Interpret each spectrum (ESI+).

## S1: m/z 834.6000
86.1030 11
87.0463 11
125.0010 11
183.9591 11
184.0725 100
185.0779 11
204.1300 10
241.0877 11
297.0595 11
336.9442 10
345.1450 10 C16H26O6P+
387.2170 11 C23H31O5+
447.3520 10 C31H45NO+•
514.0632 10
517.3449 10 C31H50O4P+
521.5765 10
524.2538 11 C27H41O8P+•
543.0343 11
649.5063 16
651.5334 11
715.3370 11
834.5958 17 C48H85NO8P+ (precursor)
Result: Lipid: PC 40:6 (C48H84NO8P, [M+H]+). It comes off at 767 s.

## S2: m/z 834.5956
124.9984 6
184.0731 100
185.0732 8
186.9932 7
193.1067 6 C8H17O5+
200.1220 7
207.9983 10
270.0210 6
287.9646 7
312.2367 7
318.8822 7
320.8375 6
343.1305 7 C16H24O6P+
383.0885 7 C17H20O8P+
398.8766 8
464.0948 7
487.3887 6 C28H56O4P+
489.4359 8
604.9940 7
636.1537 6
651.5308 14
834.5944 25 C48H85NO8P+ (precursor)
Result: PC 40:6, C48H84NO8P, [M+H]+; phosphatidylcholine by its class-specific fragments. Sum composition; the individual chains are not resolved. It comes off at 787 s.

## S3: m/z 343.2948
81.0731 5
85.1007 5 C6H13+
95.0854 5 C7H11+
97.0981 5
109.1031 9
110.1053 5
117.0057 6
123.1146 4
136.9247 4
147.0103 5
172.1075 5
183.1749 13 C12H23O+ (loss of C7H16N2O2)
195.0901 6
196.1021 6
212.9042 4
227.1408 5
240.2322 100 C15H30NO+ (loss of C4H9NO2)
240.2668 6
241.2346 20
242.2433 4
242.8469 5
272.1097 4
Result: Composition C19H39N2O3+; not identified further. Class: Carboxylic acids and derivatives. It comes off at 329 s.

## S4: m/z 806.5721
153.9718 14
182.9978 10
184.0735 100
185.0751 18
239.1255 11
262.7545 15
262.9060 10
263.2026 12
327.2686 13 C23H35O+
394.7873 13
402.1917 16
452.8130 11
466.0251 10
485.9605 12
492.1764 10
501.1427 13
504.9456 10
513.1025 10
562.7485 12
599.5013 11 C39H67O4+
719.3671 17
804.5545 10
Result: [M+H]+ of PC 38:6, C46H80NO8P (rule-based lipid annotation). It comes off at 431 s.

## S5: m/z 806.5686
87.1019 10
134.0142 12
140.0640 11
180.9037 13
184.0729 100
185.0740 33
244.8709 11
294.2568 12
318.8654 10
326.9199 10
354.1734 10
371.1746 10
372.1696 11
421.2933 10 C25H41O5+
453.2024 10 C23H34O7P+
493.3238 11
497.1281 10
519.8210 10
745.4620 11
745.4965 14
768.3328 12
769.3194 10
Result: Lipid: PC 38:6 (C46H80NO8P, [M+H]+). Sum composition; the individual chains are not resolved. It comes off at 463 s.

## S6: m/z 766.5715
86.0974 6
108.0934 5
109.1043 9
135.0817 5
184.0734 100
184.0984 8
185.0783 12
185.1355 9
203.1796 5 C15H23+
240.8654 5
245.1291 5 C12H22O3P+
281.1284 4 C15H22O3P+
335.1840 4
341.3032 8 C21H41O3+
349.3156 5
406.3041 5
432.3937 5
623.4874 5
624.6613 5
626.5556 6
627.5344 21 C41H71O4+ (loss of C3H10NO3P)
628.5402 11 C37H75NO4P+ (loss of C7H6O3)
Result: Level 3: PC O-36:5 | C44H80NO7P | [M+H]+. It comes off at 574 s.

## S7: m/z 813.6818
87.8866 9
145.9962 9
164.0102 22 C4H7NO4P+
184.0729 100
184.1067 9
185.0778 20
186.0736 9
187.1679 10
264.2699 15 C18H34N+
291.2198 9
371.2616 10
501.0853 9
518.1006 9
533.2587 10
625.5080 13 C36H70N2O4P+ (loss of C11H24O2)
626.5165 10
627.5427 11
651.5327 10
673.5236 15
772.5082 12
810.6062 12
811.5894 9
Result: sphingomyelin; SM 42:2;O2; C47H93N2O6P; [M+H]+. It comes off at 535 s.

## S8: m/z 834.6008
125.0059 11
144.1138 11
184.0744 100
185.0784 21
226.9512 10
258.8168 11
287.6865 11
341.1949 12
349.2723 11 C22H37O3+
370.7840 11
457.2033 12
506.3555 11
522.1958 12
562.9203 9
595.0016 12
651.5720 11
656.9463 10
663.4636 10
678.9078 9
694.2888 11
823.5160 9
834.6021 20 C48H85NO8P+ (precursor)
Result: PC 40:6, C48H84NO8P, [M+H]+; phosphatidylcholine by its class-specific fragments. Only the total of carbons and double bonds is known. It comes off at 771 s.

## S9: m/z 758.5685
146.9841 8 C4H4O4P+
166.0958 8
183.8976 9
184.0729 100
185.0785 15
203.1236 8
233.1728 8
241.0420 8
248.8318 9
307.1243 8
415.0294 8
429.1029 9
431.0817 8
489.4256 9
559.4590 8
699.4887 10
702.5417 8 C39H77NO7P+ (loss of C3H4O)
755.4511 12
756.4500 10
756.5392 10
756.5613 9
756.9980 8
Result: C42H81NO8P+; most likely C42H80NO8P as [M+H]+. No structure assigned. Class: Glycerophospholipids. It comes off at 703 s.

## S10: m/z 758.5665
98.9853 10
99.0779 10
162.9968 10
184.0725 100
184.1014 11
185.0760 19
216.9192 21
230.1399 10 C11H20NO4+
273.0936 10
282.0350 10
335.2049 10
359.2557 10
420.9250 10
475.2868 10
564.5734 10 C37H74NO2+ (loss of C5H7O6P)
713.3796 13
714.3782 19
739.4431 10
755.4541 10
756.5439 15
756.5933 10
758.5672 17 C42H81NO8P+ (precursor)
Result: Lipid: PC 34:2 (C42H80NO8P, [M+H]+). It comes off at 788 s.

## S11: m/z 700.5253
46.9788 9
133.0885 9
147.9157 10
183.8460 8
184.0738 100
185.0788 24
213.0176 9
245.1667 9
264.2811 11
279.2667 12 C19H35O+
286.9984 10
311.2586 10 C19H35O3+
337.2777 14 C24H35N+•
339.2893 10 C21H39O3+
363.2638 9 C19H40O4P+
375.2847 10
377.2529 8
398.1876 10
415.1877 9
417.3250 10
457.3593 8
552.5068 8
Result: Best ion formula, uncertain: C39H75NO7P+. Class: Glycerophospholipids. It comes off at 562 s.

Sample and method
Mass spectrometer: maXis
This injection: method: extraction methanol-water (1:1); C18 positive ESI; run type: blank
Study: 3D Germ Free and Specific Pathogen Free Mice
